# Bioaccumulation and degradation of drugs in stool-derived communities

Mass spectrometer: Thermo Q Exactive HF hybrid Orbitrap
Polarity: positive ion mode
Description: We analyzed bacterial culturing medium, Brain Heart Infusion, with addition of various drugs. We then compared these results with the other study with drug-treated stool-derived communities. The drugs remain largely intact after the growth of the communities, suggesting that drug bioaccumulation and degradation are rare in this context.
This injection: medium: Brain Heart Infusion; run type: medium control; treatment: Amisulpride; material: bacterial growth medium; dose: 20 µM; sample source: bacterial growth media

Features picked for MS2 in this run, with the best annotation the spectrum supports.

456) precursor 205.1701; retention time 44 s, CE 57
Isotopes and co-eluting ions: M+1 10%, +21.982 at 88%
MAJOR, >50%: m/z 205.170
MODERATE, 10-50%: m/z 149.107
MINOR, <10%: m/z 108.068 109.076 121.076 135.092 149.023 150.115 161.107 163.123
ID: C13H21N2+; most likely C13H20N2 as [M+H]+. No structure assigned.
Peak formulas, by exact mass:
  109.076 C6H9N2+ (C7H12 lost)
  121.076 C7H9N2+ (C6H12 lost)
  135.092 C8H11N2+ (C5H10 lost)
  149.107 C9H13N2+ (C4H8 lost)
  150.115 C9H14N2+•
  161.107 C10H13N2+ (C3H8 lost)
  163.123 C10H15N2+ (C3H6 lost)
  205.170 C13H21N2+ precursor

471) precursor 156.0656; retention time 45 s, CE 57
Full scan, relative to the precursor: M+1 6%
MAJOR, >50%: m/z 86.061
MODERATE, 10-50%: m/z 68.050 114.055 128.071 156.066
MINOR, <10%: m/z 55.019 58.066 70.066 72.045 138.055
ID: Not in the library, but it fragments like Oxaceprol (CC(=O)N1CC(O)CC1C(=O)O) offset by -18.0106 = -H2O. That gives C7H10NO3+. Most simply water lost: an anhydro form, or an in-source dehydration ion of the same compound, position undetermined. The formula is firmer than the structure.
Peak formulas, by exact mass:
  58.066 C3H8N+ (C4H2O3 lost)
  68.050 C4H6N+ (C3H4O3 lost)
  86.061 C4H8NO+ (C3H2O2 lost)
  114.055 C5H8NO2+ (C2H2O lost)
  128.071 C6H10NO2+ (CO lost)
  138.055 C7H8NO2+ (H2O lost)
  156.066 C7H10NO3+ precursor

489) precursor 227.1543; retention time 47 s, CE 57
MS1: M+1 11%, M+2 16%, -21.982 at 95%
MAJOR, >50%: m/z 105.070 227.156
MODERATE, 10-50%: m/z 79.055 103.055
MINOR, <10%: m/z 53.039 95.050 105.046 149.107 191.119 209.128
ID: The ion is C15H19N2+.
Peak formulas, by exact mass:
  79.055 C6H7+ (C9H12N2 lost)
  103.055 C8H7+ (C7H12N2 lost)
  105.070 C8H9+ (C7H10N2 lost)
  227.156 C15H19N2+ precursor

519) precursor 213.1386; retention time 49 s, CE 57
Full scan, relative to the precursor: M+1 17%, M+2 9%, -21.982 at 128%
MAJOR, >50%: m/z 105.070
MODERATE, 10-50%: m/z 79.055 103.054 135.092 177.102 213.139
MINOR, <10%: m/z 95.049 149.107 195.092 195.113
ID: The ion is C14H17N2+.
Peak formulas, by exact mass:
  79.055 C6H7+ (C8H10N2 lost)
  103.054 C8H7+ (C6H10N2 lost)
  105.070 C8H9+ (C6H8N2 lost)
  135.092 C8H11N2+ (C6H6 lost)
  149.107 C9H13N2+ (C5H4 lost)
  213.139 C14H17N2+ precursor
Possible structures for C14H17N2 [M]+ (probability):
  3-methyl-1-[(3-methylphenyl)methyl]pyridin-1-ium-2-amine, Cc1cccc(C[n+]2cccc(C)c2N)c1: 25%
  4-methyl-1-[(3-methylphenyl)methyl]pyridin-1-ium-2-amine, Cc1cccc(C[n+]2ccc(C)cc2N)c1: 23%
  5-methyl-1-[(3-methylphenyl)methyl]pyridin-1-ium-2-amine, Cc1cccc(C[n+]2cc(C)ccc2N)c1: 18%
  none of these: 34%

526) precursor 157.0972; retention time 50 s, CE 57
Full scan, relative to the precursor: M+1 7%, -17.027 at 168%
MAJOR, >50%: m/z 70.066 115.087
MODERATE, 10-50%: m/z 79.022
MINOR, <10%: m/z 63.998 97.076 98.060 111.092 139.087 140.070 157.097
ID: The ion is C7H13N2O2+. Possibly formed in the source.
Peak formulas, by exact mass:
  70.066 C4H8N+ (C3H5NO2 lost)
  97.076 C5H9N2+ (C2H4O2 lost)
  115.087 C5H11N2O+ (C2H2O lost)
  139.087 C7H11N2O+ (H2O lost)
  157.097 C7H13N2O2+ precursor

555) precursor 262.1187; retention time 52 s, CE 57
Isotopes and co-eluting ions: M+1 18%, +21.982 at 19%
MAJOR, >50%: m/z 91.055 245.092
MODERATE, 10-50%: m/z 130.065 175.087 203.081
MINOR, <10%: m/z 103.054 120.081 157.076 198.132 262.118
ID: C13H16N3O3+; most likely C13H15N3O3 as [M+H]+. No structure assigned.
Peak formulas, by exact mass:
  91.055 C7H7+ (C6H9N3O3 lost)
  103.054 C8H7+ (C5H9N3O3 lost)
  120.081 C8H10N+ (C5H6N2O3 lost)
  130.065 C9H8N+ (C4H8N2O3 lost)
  157.076 C10H9N2+ (C3H7NO3 lost)
  175.087 C10H11N2O+ (C3H5NO2 lost)
  203.081 C11H11N2O2+ (C2H5NO lost)
  245.092 C13H13N2O3+ (NH3 lost)
  262.118 C13H16N3O3+ precursor
Possible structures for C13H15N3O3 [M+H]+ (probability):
  2-[(2S,5S)-5-benzyl-3,6-dioxopiperazin-2-yl]acetamide, NC(=O)CC1NC(=O)C(Cc2ccccc2)NC1=O (in silico): 21%
  none of these: 79%

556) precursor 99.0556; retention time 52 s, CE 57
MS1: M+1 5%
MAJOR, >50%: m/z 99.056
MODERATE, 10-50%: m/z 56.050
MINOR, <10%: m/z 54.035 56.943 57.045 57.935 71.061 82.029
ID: C4H7N2O+; most likely C4H6N2O as [M+H]+. No structure assigned.
Peak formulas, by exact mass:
  54.035 C3H4N+ (CH3NO lost)
  56.050 C3H6N+ (HNCO lost)
  57.045 C2H5N2+ (C2H2O lost)
  71.061 C3H7N2+ (CO lost)
  82.029 C4H4NO+ (NH3 lost)
  99.056 C4H7N2O+ precursor
Possible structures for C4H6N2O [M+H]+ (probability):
  4-iminopyrrolidin-2-one, N=C1CNC(=O)C1: 16%
  3-methyl-1,4-dihydropyrazol-5-one, CC1=NNC(=O)C1: 5%
  4-methylideneimidazolidin-2-one, C=C1CNC(=O)N1: 3%
  none of these: 76%

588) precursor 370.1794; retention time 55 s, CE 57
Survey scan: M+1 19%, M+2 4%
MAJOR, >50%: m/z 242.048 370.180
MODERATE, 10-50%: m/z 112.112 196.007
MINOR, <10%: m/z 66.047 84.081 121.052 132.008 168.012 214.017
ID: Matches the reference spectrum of Amisulpride. Formula C17H27N3O4S, ion [M+H]+, structure CCN1CCCC1CNC(=O)c1cc(S(=O)(=O)CC)c(N)cc1OC. Class: Benzenoids > Benzene and substituted derivatives.
Peak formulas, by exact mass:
  84.081 C5H10N+
  112.112 C7H14N+ (piece *CC1CCCN1CC)
  168.012 C7H6NO2S+
  196.007 C8H6NO3S+ (C9H22N2O lost)
  214.017 C8H8NO4S+ (C9H20N2 lost)
  242.048 C10H12NO4S+ (piece *C(=O)c1cc(S(=O)(=O)CC)c(N)cc1OC)
  370.180 C17H28N3O4S+ precursor

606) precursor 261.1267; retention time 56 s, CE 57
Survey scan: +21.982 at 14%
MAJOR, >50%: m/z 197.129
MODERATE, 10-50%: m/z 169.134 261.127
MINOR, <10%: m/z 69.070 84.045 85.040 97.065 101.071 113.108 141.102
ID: C11H21N2O3S+; most likely C11H20N2O3S as [M+H]+. No structure assigned. Class: Carboxylic acids and derivatives.
Peak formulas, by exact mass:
  69.070 C5H9+ (C6H12N2O3S lost)
  84.045 C4H6NO+ (C7H15NO2S lost)
  85.040 C3H5N2O+ (C8H16O2S lost)
  101.071 C4H9N2O+ (C7H12O2S lost)
  113.108 C6H13N2+ (C5H8O3S lost)
  141.102 C7H13N2O+ (C4H8O2S lost)
  169.134 C9H17N2O+ (C2H4O2S lost)
  197.129 C10H17N2O2+ (CH4OS lost)
  261.127 C11H21N2O3S+ precursor

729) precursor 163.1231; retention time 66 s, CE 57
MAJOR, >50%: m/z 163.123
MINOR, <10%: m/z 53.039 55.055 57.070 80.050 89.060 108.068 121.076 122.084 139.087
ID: The ion is C10H15N2+. Class: Diazines.
Peak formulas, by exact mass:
  53.039 C4H5+ (C6H10N2 lost)
  55.055 C4H7+ (C6H8N2 lost)
  57.070 C4H9+ (C6H6N2 lost)
  80.050 C5H6N+ (C5H9N lost)
  108.068 C6H8N2+•
  121.076 C7H9N2+ (C3H6 lost)
  122.084 C7H10N2+•
  163.123 C10H15N2+ precursor
Possible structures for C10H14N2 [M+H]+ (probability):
  CC(C)=Cc1nc(C)cnc1C (in silico): 5%
  3,5-dimethyl-2-(2-methylprop-1-enyl)pyrazine, CC(C)=Cc1ncc(C)nc1C: 4%
  CC(C)=Cc1cnc(C)c(C)n1 (in silico): 3%
  none of these: 88%

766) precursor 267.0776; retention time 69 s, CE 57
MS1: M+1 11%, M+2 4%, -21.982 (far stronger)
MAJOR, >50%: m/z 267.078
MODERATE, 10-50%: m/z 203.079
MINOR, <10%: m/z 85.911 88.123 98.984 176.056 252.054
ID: C10H16N2NaO3S+; most likely C10H16N2O3S as [M+Na]+. No structure assigned. Class: Carboxylic acids and derivatives. Another ion of the same compound would help confirm this.
Peak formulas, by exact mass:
  176.056 C7H9N2NaO2+•
  203.079 C9H12N2NaO2+ (CH4OS lost)
  267.078 C10H16N2NaO3S+ precursor

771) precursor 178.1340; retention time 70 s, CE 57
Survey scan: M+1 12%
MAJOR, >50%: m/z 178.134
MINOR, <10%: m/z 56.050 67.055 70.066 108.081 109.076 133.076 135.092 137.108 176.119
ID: The ion is C10H16N3+.
Peak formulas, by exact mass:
  56.050 C3H6N+ (C7H10N2 lost)
  67.055 C5H7+ (C5H9N3 lost)
  70.066 C4H8N+ (C6H8N2 lost)
  108.081 C7H10N+ (C3H6N2 lost)
  109.076 C6H9N2+ (C4H7N lost)
  133.076 C8H9N2+ (C2H7N lost)
  135.092 C8H11N2+ (C2H5N lost)
  137.108 C8H13N2+ (C2H3N lost)
  178.134 C10H16N3+ precursor

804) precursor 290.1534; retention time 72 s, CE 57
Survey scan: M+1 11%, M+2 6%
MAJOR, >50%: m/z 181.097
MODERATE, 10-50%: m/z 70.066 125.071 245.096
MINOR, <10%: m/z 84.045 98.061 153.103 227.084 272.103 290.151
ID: Tentative composition C12H24N3O3S+.
Peak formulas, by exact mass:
  70.066 C4H8N+
  125.071 C6H9N2O+ (C6H15NO2S lost)
  181.097 C9H13N2O2+ (C3H11NOS lost)
  245.096 C10H17N2O3S+ (C2H7N lost)
  290.151 C12H24N3O3S+ precursor

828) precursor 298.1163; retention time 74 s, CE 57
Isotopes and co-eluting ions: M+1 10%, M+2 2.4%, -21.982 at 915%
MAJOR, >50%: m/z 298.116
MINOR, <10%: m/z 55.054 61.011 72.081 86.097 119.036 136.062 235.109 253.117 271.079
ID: The ion is C14H17N3NaO3+. Class: Carboxylic acids and derivatives. Another ion of the same compound would help confirm this.
Peak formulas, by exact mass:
  55.054 C4H7+
  72.081 C4H10N+
  86.097 C5H12N+
  235.109 C12H15N2O3+ (C2H2NNa lost)
  298.116 C14H17N3NaO3+ precursor

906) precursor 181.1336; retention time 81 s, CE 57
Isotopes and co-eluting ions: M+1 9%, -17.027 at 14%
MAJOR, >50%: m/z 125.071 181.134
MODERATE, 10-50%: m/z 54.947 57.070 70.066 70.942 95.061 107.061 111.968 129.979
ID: The ion is C10H17N2O+.
Peak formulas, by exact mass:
  57.070 C4H9+ (C6H8N2O lost)
  70.066 C4H8N+ (C6H9NO lost)
  95.061 C5H7N2+ (C5H10O lost)
  107.061 C6H7N2+ (C4H10O lost)
  125.071 C6H9N2O+ (C4H8 lost)
  181.134 C10H17N2O+ precursor

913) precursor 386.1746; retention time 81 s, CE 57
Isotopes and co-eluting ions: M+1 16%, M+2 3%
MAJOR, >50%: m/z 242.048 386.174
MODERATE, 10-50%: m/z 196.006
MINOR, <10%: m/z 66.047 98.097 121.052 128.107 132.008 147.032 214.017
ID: Amisulpride N-Oxide, C17H27N3O5S, [M+H]+, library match (level 2). SMILES CC[N+]1([O-])CCCC1CNC(=O)c1cc(S(=O)(=O)CC)c(N)cc1OC.
Peak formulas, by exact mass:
  98.097 C6H12N+
  128.107 C7H14NO+ (piece *CC1CCC[N+]1([O-])CC)
  196.006 C8H6NO3S+ (C9H22N2O2 lost)
  214.017 C8H8NO4S+ (C9H20N2O lost)
  242.048 C10H12NO4S+ (piece *C(=O)c1cc(S(=O)(=O)CC)c(N)cc1OC)
  386.174 C17H28N3O5S+ precursor

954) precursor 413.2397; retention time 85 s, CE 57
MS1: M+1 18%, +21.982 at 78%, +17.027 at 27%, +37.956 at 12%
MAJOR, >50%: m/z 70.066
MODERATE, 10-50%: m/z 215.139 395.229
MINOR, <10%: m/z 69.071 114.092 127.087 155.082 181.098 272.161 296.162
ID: C19H33N4O6+; most likely C19H32N4O6 as [M+H]+. No structure assigned. Class: Polypeptides.
Peak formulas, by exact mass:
  69.071 C5H9+
  70.066 C4H8N+
  114.092 C6H12NO+
  127.087 C6H11N2O+
  155.082 C7H11N2O2+
  181.098 C9H13N2O2+
  215.139 C10H19N2O3+ (C9H14N2O3 lost)
  272.161 C12H22N3O4+ (C7H11NO2 lost)
  296.162 C14H22N3O4+ (C5H11NO2 lost)
  395.229 C19H31N4O5+ (H2O lost)
Possible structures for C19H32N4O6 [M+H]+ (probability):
  CCC(C)C(NC=O)C(=O)NCC(=O)N1CCCC1C(=O)NC(C(=O)O)C(C)C (in silico): 17%
  none of these: 83%

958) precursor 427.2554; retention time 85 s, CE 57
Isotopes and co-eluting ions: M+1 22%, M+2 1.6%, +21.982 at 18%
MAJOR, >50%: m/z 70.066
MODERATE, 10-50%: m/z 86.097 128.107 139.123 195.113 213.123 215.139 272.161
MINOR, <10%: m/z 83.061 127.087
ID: C20H35N4O6+; most likely C20H34N4O6 as [M+H]+. No structure assigned. Class: Polypeptides.
Peak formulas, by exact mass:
  70.066 C4H8N+
  83.061 C4H7N2+
  86.097 C5H12N+
  127.087 C6H11N2O+
  128.107 C7H14NO+
  139.123 C8H15N2+
  195.113 C10H15N2O2+
  213.123 C10H17N2O3+
  215.139 C10H19N2O3+
  272.161 C12H22N3O4+ (C8H13NO2 lost)
Possible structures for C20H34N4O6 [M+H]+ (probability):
  CC(=O)NC(CC(C)C)C(=O)NCC(=O)N1CCCC1C(=O)NC(C(=O)O)C(C)C (in silico): 12%
  none of these: 88%

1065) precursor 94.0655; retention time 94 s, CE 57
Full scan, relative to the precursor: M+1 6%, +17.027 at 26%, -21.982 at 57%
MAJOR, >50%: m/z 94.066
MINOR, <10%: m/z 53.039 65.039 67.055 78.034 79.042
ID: The ion is C6H8N+. Class: Pyridines and derivatives.
Peak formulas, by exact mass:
  53.039 C4H5+ (C2H3N lost)
  65.039 C5H5+ (CH3N lost)
  67.055 C5H7+ (HCN lost)
  78.034 C5H4N+ (CH4 lost)
  79.042 C5H5N+•
  94.066 C6H8N+ precursor

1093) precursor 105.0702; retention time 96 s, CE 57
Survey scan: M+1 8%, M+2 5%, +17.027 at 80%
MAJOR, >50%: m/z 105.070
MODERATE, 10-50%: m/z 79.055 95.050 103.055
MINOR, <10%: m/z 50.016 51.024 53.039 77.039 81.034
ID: The ion is C8H9+.
Peak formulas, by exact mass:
  51.024 C4H3+ (C4H6 lost)
  53.039 C4H5+ (C4H4 lost)
  77.039 C6H5+ (C2H4 lost)
  79.055 C6H7+ (C2H2 lost)
  105.070 C8H9+ precursor
